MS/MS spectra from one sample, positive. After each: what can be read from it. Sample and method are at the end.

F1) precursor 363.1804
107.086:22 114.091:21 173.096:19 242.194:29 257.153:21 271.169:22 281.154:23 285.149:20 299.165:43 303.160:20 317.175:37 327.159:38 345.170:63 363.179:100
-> Likely formula C20H26O6 ([M+H]+, ion C20H27O6+). Estimated probability 0.94. tR 420 s.
Peaks: 363.179 precursor; 345.170 C20H25O5+ (H2O lost); 327.159 C20H23O4+ (2 H2O lost); 317.175 C19H25O4+ (CH2O2 lost); 299.165 C19H23O3+ (CH2O2 + H2O lost); 285.149 C18H21O3+ (C2H6O3 lost); 281.154 C19H21O2+ (CH6O4 lost); 271.169 C18H23O2+ (C2H4O4 lost); 257.153 C17H21O2+ (C3H6O4 lost); 173.096 C12H13O+ (C8H14O5 lost); 107.086 C8H11+

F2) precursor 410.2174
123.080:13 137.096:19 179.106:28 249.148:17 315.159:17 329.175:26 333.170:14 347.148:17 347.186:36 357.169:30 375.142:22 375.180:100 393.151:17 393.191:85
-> Likely formula C21H28O7 ([M+NH4]+, ion C21H32NO7+). Estimated probability 0.99. tR 422 s.
Peaks: 393.191 C21H29O7+ (NH3 lost); 375.180 C21H27O6+ (H2O + NH3 lost); 357.169 C21H25O5+ (2 H2O + NH3 lost); 347.186 C20H27O5+ (CH5NO2 lost); 347.148 C19H23O6+ (C2H9NO lost); 333.170 C19H25O5+ (C2H7NO2 lost); 329.175 C20H25O4+ (CH7NO3 lost); 315.159 C19H23O4+ (C2H9NO3 lost); 249.148 C15H21O3+ (C6H11NO4 lost); 179.106 C11H15O2+; 137.096 C9H13O+

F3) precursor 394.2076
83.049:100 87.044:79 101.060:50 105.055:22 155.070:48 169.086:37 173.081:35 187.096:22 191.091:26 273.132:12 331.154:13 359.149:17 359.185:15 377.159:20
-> Likely formula C17H28O9 ([M+NH4]+, ion C17H32NO9+). Class: Carboxylic acids and derivatives. Estimated probability 0.98. tR 416 s.
Structure candidates for C17H28O9 [M+NH4]+, most likely first: 9% CCC(O)CC(=O)OC(C)CC(=O)OC(C)CC(=O)OC(C)CC(=O)O (in silico); 3% COC(=O)CC(C)OC(=O)CC(C)OC(=O)CC(C)OC(=O)CC(C)O (in silico); 88% other
Peaks: 273.132 C13H21O6+ (C4H11NO3 lost); 191.091 C8H15O5+; 187.096 C9H15O4+; 173.081 C8H13O4+; 169.086 C9H13O3+; 155.070 C8H11O3+; 105.055 C4H9O3+; 101.060 C5H9O2+; 87.044 C4H7O2+; 83.049 C5H7O+

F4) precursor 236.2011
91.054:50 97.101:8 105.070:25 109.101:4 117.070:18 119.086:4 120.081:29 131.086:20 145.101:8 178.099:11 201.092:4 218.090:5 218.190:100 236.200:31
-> Likely formula C15H25NO ([M+H]+, ion C15H26NO+). Class: Benzene and substituted derivatives. Estimated probability 0.98. tR 415 s.
Structure candidates for C15H25NO [M+H]+, most likely first: 23% 2-amino-1-phenylnonan-3-ol, CCCCCCC(O)C(N)Cc1ccccc1; 4% 2-amino-7-methyl-1-phenyloctan-3-ol, CC(C)CCCC(O)C(N)Cc1ccccc1; 73% other
Peaks: 236.200 precursor; 218.190 C15H24N+ (H2O lost); 120.081 C8H10N+ (C7H16O lost); 119.086 C9H11+ (C6H15NO lost); 117.070 C9H9+ (C6H17NO lost); 105.070 C8H9+ (C7H17NO lost); 97.101 C7H13+ (C8H13NO lost); 91.054 C7H7+ (C8H19NO lost)

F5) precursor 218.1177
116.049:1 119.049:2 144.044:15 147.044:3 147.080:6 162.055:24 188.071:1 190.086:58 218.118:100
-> Likely formula C13H15NO2 ([M+H]+, ion C13H16NO2+). Estimated probability 0.89. tR 420 s.
Structure candidates for C13H15NO2 [M+H]+, most likely first: 22% 2,4-diethoxyquinoline, CCOc1cc(OCC)c2ccccc2n1; 78% other
Peaks: 218.118 precursor; 190.086 C11H12NO2+ (C2H4 lost); 162.055 C9H8NO2+ (C4H8 lost); 147.080 C10H11O+ (C3H5NO lost); 147.044 C9H7O2+ (C4H9N lost); 144.044 C9H6NO+ (C4H10O lost)

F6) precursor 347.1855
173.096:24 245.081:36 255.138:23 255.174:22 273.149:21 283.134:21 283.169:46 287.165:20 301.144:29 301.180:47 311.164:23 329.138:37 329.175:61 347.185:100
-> The ion is C20H27O5+. Estimated probability 1.00. tR 423 s.
Peaks: 347.185 precursor; 329.175 C20H25O4+ (H2O lost); 311.164 C20H23O3+ (2 H2O lost); 301.180 C19H25O3+ (CH2O2 lost); 301.144 C18H21O4+ (C2H6O lost); 287.165 C18H23O3+ (C2H4O2 lost); 283.169 C19H23O2+ (CH2O2 + H2O lost); 283.134 C18H19O3+ (C2H8O2 lost); 273.149 C17H21O3+ (C3H6O2 lost); 255.174 C18H23O+ (C2H4O4 lost); 255.138 C17H19O2+ (C3H8O3 lost); 245.081 C14H13O4+ (C6H14O lost); 173.096 C12H13O+ (C8H14O4 lost)

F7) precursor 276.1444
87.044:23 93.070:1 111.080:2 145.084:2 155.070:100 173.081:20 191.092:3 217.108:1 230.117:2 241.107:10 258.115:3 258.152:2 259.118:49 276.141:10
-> The ion is C12H22NO6+. Estimated probability 1.00. tR 414 s.
Peaks: 259.118 C12H19O6+ (NH3 lost); 241.107 C12H17O5+ (H2O + NH3 lost); 173.081 C8H13O4+ (C4H9NO2 lost); 155.070 C8H11O3+ (C4H11NO3 lost); 87.044 C4H7O2+ (C8H15NO4 lost)

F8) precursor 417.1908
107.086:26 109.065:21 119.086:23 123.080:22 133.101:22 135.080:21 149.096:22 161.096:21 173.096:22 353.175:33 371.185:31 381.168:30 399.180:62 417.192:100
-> The ion is C23H29O7+. Estimated probability 1.00. tR 414 s.
Peaks: 417.192 precursor; 399.180 C23H27O6+ (H2O lost); 371.185 C22H27O5+ (CH2O2 lost); 353.175 C22H25O4+ (CH2O2 + H2O lost); 173.096 C12H13O+; 161.096 C11H13O+; 149.096 C10H13O+; 119.086 C9H11+; 109.065 C7H9O+; 107.086 C8H11+

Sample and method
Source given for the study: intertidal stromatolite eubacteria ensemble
Instrument: Q Exactive
Site: S4
Material: pool water (dissolved organic matter)
Extract: methanol (100%)
Setting: stromatolite barrage pool
Method: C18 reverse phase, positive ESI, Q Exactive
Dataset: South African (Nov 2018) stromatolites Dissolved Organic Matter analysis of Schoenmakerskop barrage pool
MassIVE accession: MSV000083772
